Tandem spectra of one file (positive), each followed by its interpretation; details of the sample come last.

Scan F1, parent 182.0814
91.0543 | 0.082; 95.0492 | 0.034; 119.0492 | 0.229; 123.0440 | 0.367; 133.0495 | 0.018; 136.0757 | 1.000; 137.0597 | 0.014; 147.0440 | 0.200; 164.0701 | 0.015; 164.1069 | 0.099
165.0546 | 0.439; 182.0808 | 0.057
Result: Level 2: Tyrosine | C9H11NO3 | [M+H]+ | NC(Cc1ccc(O)cc1)C(=O)O No standard was run, so an isomer is possible. (Carboxylic acids and derivatives). RT = 0.9 min.
Annotated peaks: 91.0543 C7H7+ (loss of C2H5NO3); 95.0492 C6H7O+ (loss of C3H5NO2); 119.0492 C8H7O+ (loss of CH5NO2); 123.0440 C7H7O2+ (loss of C2H5NO); 136.0757 C8H10NO+ (loss of CH2O2); 137.0597 C8H9O2+ (loss of CH3NO); 147.0440 C9H7O2+ (loss of H2O + NH3); 165.0546 C9H9O3+ (loss of NH3); 182.0808 C9H12NO3+ (precursor)

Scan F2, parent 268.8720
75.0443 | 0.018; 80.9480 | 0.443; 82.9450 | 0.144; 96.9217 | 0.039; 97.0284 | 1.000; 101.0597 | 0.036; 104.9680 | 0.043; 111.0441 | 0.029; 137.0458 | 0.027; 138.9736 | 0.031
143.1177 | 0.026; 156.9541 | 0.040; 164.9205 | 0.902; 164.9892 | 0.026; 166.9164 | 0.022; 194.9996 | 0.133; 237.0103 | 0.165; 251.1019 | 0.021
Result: No confident match or formula. RT = 0.7 min

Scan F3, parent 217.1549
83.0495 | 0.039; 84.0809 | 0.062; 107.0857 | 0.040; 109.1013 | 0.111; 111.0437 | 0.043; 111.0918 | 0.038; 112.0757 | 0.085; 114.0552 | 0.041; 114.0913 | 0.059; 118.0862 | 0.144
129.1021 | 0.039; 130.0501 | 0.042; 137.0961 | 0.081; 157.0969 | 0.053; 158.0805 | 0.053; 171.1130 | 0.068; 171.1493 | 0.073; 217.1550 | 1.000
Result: C10H21N2O3+; most likely C10H20N2O3 as [M+H]+. No structure assigned. RT = 1.2 min.
Annotated peaks: 83.0495 C5H7O+; 84.0809 C5H10N+; 107.0857 C8H11+; 109.1013 C8H13+; 111.0437 C6H7O2+; 111.0918 C6H11N2+; 112.0757 C6H10NO+; 114.0552 C5H8NO2+; 114.0913 C6H12NO+; 118.0862 C5H12NO2+ (loss of C5H9NO); 129.1021 C6H13N2O+ (loss of C4H8O2); 130.0501 C5H8NO3+ (loss of C5H13N); 137.0961 C9H13O+ (loss of CH8N2O2); 157.0969 C7H13N2O2+ (loss of C3H8O); 158.0805 C7H12NO3+ (loss of C3H9N); 171.1130 C8H15N2O2+ (loss of C2H6O); 171.1493 C9H19N2O+ (loss of CH2O2); 217.1550 C10H21N2O3+ (precursor)

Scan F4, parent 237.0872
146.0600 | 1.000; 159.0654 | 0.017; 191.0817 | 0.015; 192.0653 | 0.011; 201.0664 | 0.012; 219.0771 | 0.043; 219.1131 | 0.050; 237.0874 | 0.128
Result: Ion formula C11H13N2O4+; adduct and structure open. RT = 1.1 min.
Structure candidates for C11H12N2O4 [M+H]+, most likely first: 3-(3-hydroxy-2-oxo-2,3-dihydro-1H-indol-3-yl)-alanine, NC(CC1(O)C(=O)Nc2ccccc21)C(=O)O: 0.34; O=C(O)C(Cc1c[nH]c2ccc(O)cc12)NO: 0.06; Formylkynurenine, NC(CC(=O)c1ccccc1NC=O)C(=O)O: 0.04; not listed: 0.56
Annotated peaks: 146.0600 C9H8NO+ (loss of C2H5NO3); 219.0771 C11H11N2O3+ (loss of H2O); 237.0874 C11H13N2O4+ (precursor)

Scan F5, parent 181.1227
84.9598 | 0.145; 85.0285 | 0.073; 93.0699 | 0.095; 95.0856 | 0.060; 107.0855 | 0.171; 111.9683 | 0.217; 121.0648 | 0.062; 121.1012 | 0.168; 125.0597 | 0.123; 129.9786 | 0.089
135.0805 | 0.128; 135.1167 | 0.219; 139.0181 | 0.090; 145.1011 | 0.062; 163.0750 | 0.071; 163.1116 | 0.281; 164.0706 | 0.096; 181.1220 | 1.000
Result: Ion formula C11H17O2+; adduct and structure open. RT = 0.9 min.
Structure candidates for C11H16O2 [M+H]+, most likely first: Dihydroactinidiolide, CC1(C)CCCC2(C)OC(=O)C=C12: 0.33; not listed: 0.67
Annotated peaks: 85.0285 C4H5O2+ (loss of C7H12); 93.0699 C7H9+ (loss of C4H8O2); 95.0856 C7H11+ (loss of C4H6O2); 107.0855 C8H11+ (loss of C3H6O2); 121.0648 C8H9O+ (loss of C3H8O); 121.1012 C9H13+ (loss of C2H4O2); 125.0597 C7H9O2+ (loss of C4H8); 135.0805 C9H11O+ (loss of C2H6O); 135.1167 C10H15+ (loss of CH2O2); 145.1011 C11H13+ (loss of 2 H2O); 163.1116 C11H15O+ (loss of H2O); 181.1220 C11H17O2+ (precursor)

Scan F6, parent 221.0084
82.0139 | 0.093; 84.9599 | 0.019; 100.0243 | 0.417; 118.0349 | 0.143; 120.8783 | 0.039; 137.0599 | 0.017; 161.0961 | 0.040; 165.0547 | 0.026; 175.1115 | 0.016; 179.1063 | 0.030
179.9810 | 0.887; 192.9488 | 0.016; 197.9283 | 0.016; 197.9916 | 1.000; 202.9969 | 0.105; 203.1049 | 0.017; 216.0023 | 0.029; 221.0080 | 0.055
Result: No confident match or formula. RT = 0.8 min

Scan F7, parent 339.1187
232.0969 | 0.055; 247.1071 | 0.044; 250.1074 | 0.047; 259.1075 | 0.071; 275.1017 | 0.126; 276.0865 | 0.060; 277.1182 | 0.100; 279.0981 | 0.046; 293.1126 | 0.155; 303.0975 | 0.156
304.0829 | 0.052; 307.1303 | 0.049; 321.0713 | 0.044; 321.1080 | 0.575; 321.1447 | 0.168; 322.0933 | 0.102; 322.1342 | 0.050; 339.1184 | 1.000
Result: C15H19N2O7+; most likely C15H18N2O7 as [M+H]+. No structure assigned. RT = 1.3 min.
Annotated peaks: 232.0969 C13H14NO3+; 247.1071 C13H15N2O3+ (loss of C2H4O4); 250.1074 C13H16NO4+ (loss of C2H3NO3); 259.1075 C14H15N2O3+ (loss of CH4O4); 275.1017 C14H15N2O4+ (loss of CH2O2 + H2O); 276.0865 C14H14NO5+ (loss of CH5NO2); 277.1182 C14H17N2O4+ (loss of CH2O3); 279.0981 C13H15N2O5+ (loss of C2H4O2); 293.1126 C14H17N2O5+ (loss of CH2O2); 303.0975 C15H15N2O5+ (loss of 2 H2O); 321.1080 C15H17N2O6+ (loss of H2O); 339.1184 C15H19N2O7+ (precursor)

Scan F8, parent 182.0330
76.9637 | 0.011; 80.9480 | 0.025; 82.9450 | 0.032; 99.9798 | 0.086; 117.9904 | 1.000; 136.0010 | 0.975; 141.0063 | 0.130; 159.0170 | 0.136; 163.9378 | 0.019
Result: No confident match or formula. RT = 0.6 min

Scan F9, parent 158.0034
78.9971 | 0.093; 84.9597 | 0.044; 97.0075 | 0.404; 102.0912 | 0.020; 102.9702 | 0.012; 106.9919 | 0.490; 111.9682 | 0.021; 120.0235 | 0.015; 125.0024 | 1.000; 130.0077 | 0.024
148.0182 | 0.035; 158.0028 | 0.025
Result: No annotation. RT = 0.9 min

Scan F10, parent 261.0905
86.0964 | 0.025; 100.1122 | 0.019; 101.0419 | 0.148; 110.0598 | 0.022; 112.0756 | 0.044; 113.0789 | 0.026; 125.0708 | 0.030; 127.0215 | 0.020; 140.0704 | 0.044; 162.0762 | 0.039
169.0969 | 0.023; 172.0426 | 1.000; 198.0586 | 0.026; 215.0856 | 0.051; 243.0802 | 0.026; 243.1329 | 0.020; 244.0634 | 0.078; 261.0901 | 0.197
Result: Ion formula C10H17N2O4S+; adduct and structure open. Likely class: Carboxylic acids and derivatives. RT = 1.3 min.
Annotated peaks: 101.0419 C5H9S+; 112.0756 C6H10NO+; 140.0704 C7H10NO2+; 172.0426 C7H10NO2S+ (loss of C3H7NO2); 215.0856 C9H15N2O2S+ (loss of CH2O2); 244.0634 C10H14NO4S+ (loss of NH3); 261.0901 C10H17N2O4S+ (precursor)

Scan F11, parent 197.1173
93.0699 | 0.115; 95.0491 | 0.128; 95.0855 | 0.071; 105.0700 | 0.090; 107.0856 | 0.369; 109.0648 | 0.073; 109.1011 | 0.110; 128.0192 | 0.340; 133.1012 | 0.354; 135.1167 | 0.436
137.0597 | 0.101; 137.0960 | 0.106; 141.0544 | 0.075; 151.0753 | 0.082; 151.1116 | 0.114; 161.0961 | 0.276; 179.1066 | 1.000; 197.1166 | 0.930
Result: Formula C11H16O3, ion [M+H]+. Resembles Loliolide (CC1(C)CC(O)CC2(C)OC(=O)C=C12) but not peak for peak; possibly an isomer. RT = 0.5 min.
Annotated peaks: 93.0699 C7H9+; 95.0491 C6H7O+; 95.0855 C7H11+; 105.0700 C8H9+ (loss of C3H8O3); 107.0856 C8H11+ (loss of C3H6O3); 109.0648 C7H9O+ (loss of C4H8O2); 109.1011 C8H13+ (loss of C3H4O3); 133.1012 C10H13+ (loss of CH2O2 + H2O); 135.1167 C10H15+ (loss of CH2O3); 137.0597 C8H9O2+ (loss of C3H8O); 137.0960 C9H13O+ (loss of C2H4O2); 151.0753 C9H11O2+ (loss of C2H6O); 151.1116 C10H15O+ (loss of CH2O2); 161.0961 C11H13O+ (loss of 2 H2O); 179.1066 C11H15O2+ (loss of H2O); 197.1166 C11H17O3+ (precursor)

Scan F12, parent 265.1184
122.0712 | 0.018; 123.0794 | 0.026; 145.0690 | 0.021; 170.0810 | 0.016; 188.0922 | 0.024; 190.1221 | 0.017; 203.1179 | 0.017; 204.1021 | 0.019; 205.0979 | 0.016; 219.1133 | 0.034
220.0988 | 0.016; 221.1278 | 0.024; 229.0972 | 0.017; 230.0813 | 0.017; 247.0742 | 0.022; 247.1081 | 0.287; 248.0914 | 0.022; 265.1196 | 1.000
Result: Ion formula C13H17N2O4+; adduct and structure open. RT = 1.3 min.
Annotated peaks: 170.0810 C8H12NO3+ (loss of C5H5NO); 188.0922 C8H14NO4+ (loss of C5H3N); 190.1221 C12H16NO+ (loss of CHNO3); 203.1179 C12H15N2O+ (loss of CH2O3); 204.1021 C12H14NO2+ (loss of CH3NO2); 205.0979 C11H13N2O2+ (loss of C2H4O2); 219.1133 C12H15N2O2+ (loss of CH2O2); 221.1278 C12H17N2O2+ (loss of CO2); 229.0972 C13H13N2O2+ (loss of 2 H2O); 230.0813 C13H12NO3+ (loss of H2O + NH3); 247.1081 C13H15N2O3+ (loss of H2O); 248.0914 C13H14NO4+ (loss of NH3); 265.1196 C13H17N2O4+ (precursor)

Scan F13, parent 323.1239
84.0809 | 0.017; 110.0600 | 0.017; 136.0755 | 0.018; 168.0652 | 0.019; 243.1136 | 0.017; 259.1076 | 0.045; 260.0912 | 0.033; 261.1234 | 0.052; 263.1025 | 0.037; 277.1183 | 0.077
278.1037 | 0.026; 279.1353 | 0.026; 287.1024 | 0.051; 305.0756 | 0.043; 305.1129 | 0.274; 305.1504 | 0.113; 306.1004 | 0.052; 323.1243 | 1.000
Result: Ion formula C15H19N2O6+; adduct and structure open. RT = 1.4 min.
Annotated peaks: 84.0809 C5H10N+; 110.0600 C6H8NO+; 136.0755 C8H10NO+; 168.0652 C8H10NO3+; 243.1136 C14H15N2O2+ (loss of CH4O4); 259.1076 C14H15N2O3+ (loss of CH2O2 + H2O); 260.0912 C14H14NO4+ (loss of CH5NO2); 261.1234 C14H17N2O3+ (loss of CH2O3); 263.1025 C13H15N2O4+ (loss of C2H4O2); 277.1183 C14H17N2O4+ (loss of CH2O2); 287.1024 C15H15N2O4+ (loss of 2 H2O); 305.1129 C15H17N2O5+ (loss of H2O); 323.1243 C15H19N2O6+ (precursor)

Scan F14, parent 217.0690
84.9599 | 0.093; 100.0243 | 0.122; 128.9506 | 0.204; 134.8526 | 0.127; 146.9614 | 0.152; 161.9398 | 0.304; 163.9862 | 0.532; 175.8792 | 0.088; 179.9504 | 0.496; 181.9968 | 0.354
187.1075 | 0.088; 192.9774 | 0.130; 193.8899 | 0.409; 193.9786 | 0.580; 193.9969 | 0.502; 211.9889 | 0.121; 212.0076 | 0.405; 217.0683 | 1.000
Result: No confident match or formula. RT = 0.8 min

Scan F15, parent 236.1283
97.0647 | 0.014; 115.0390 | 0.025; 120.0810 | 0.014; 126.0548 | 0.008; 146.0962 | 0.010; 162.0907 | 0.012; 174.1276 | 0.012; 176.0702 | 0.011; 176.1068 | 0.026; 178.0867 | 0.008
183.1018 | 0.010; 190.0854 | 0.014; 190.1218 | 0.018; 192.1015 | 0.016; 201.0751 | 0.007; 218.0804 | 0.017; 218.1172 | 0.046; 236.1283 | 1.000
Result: Ion formula C13H18NO3+; adduct and structure open. RT = 1.2 min.
Annotated peaks: 97.0647 C6H9O+; 115.0390 C5H7O3+; 120.0810 C8H10N+; 126.0548 C6H8NO2+; 146.0962 C10H12N+ (loss of C3H6O3); 162.0907 C10H12NO+ (loss of C3H6O2); 174.1276 C12H16N+ (loss of CH2O3); 176.0702 C10H10NO2+ (loss of C3H8O); 176.1068 C11H14NO+ (loss of C2H4O2); 178.0867 C10H12NO2+ (loss of C3H6O); 183.1018 C10H15O3+ (loss of C3H3N); 190.0854 C11H12NO2+ (loss of C2H6O); 190.1218 C12H16NO+ (loss of CH2O2); 192.1015 C11H14NO2+ (loss of C2H4O); 218.1172 C13H16NO2+ (loss of H2O); 236.1283 C13H18NO3+ (precursor)

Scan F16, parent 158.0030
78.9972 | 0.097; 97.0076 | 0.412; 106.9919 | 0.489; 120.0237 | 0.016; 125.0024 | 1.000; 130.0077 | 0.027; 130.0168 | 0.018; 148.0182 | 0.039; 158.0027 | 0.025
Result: Unassigned. RT = 0.6 min

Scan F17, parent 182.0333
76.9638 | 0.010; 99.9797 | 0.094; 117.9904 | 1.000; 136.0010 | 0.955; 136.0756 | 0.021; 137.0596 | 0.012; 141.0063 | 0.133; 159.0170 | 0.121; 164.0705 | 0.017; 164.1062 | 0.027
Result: Unknown. RT = 0.7 min

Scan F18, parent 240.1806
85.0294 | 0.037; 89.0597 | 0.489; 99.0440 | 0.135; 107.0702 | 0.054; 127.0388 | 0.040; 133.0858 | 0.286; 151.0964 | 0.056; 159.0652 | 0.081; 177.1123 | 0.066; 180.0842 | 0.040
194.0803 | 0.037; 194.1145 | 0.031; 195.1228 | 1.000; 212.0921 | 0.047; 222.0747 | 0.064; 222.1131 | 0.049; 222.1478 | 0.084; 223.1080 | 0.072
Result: C10H26NO5+; most likely C10H22O5 as [M+NH4]+. No structure assigned. Likely class: Organooxygen compounds. RT = 1.5 min.
Structure candidates for C10H22O5 [M+NH4]+, most likely first: 3,6,9,12-Tetraoxatetradecan-1-ol, CCOCCOCCOCCOCCO: 0.43; not listed: 0.57
Annotated peaks: 89.0597 C4H9O2+; 99.0440 C5H7O2+; 107.0702 C4H11O3+; 151.0964 C6H15O4+ (loss of C4H11NO); 177.1123 C8H17O4+ (loss of C2H9NO); 195.1228 C8H19O5+ (loss of C2H7N)

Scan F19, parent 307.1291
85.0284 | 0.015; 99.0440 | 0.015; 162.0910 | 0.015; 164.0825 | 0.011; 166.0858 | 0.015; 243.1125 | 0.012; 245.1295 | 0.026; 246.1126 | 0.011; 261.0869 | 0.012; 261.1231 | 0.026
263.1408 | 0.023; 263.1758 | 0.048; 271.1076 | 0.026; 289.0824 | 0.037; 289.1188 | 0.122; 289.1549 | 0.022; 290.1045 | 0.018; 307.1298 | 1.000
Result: Ion formula C15H19N2O5+; adduct and structure open. RT = 1.2 min.
Annotated peaks: 85.0284 C4H5O2+; 99.0440 C5H7O2+; 162.0910 C10H12NO+; 166.0858 C9H12NO2+; 243.1125 C14H15N2O2+ (loss of CH2O2 + H2O); 246.1126 C14H16NO3+ (loss of CH3NO2); 261.0869 C13H13N2O4+ (loss of C2H6O); 261.1231 C14H17N2O3+ (loss of CH2O2); 271.1076 C15H15N2O3+ (loss of 2 H2O); 289.1188 C15H17N2O4+ (loss of H2O); 307.1298 C15H19N2O5+ (precursor)

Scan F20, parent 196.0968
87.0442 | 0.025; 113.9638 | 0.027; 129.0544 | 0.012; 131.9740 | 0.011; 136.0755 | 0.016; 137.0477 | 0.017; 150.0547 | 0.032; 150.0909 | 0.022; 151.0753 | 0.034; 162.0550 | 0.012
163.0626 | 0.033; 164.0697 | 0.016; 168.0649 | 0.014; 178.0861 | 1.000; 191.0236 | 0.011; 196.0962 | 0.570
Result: Ion formula C10H14NO3+; adduct and structure open. RT = 1.3 min.
Annotated peaks: 178.0861 C10H12NO2+ (loss of H2O); 196.0962 C10H14NO3+ (precursor)

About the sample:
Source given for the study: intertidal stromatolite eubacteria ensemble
Mass spectrometer: Q Exactive
Study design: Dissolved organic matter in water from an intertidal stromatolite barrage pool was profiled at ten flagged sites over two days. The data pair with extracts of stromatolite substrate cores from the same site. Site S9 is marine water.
Sample metadata: method: C18 reverse phase, positive ESI, Q Exactive; setting: marine water; site: S9; material: pool water (dissolved organic matter)
Dataset: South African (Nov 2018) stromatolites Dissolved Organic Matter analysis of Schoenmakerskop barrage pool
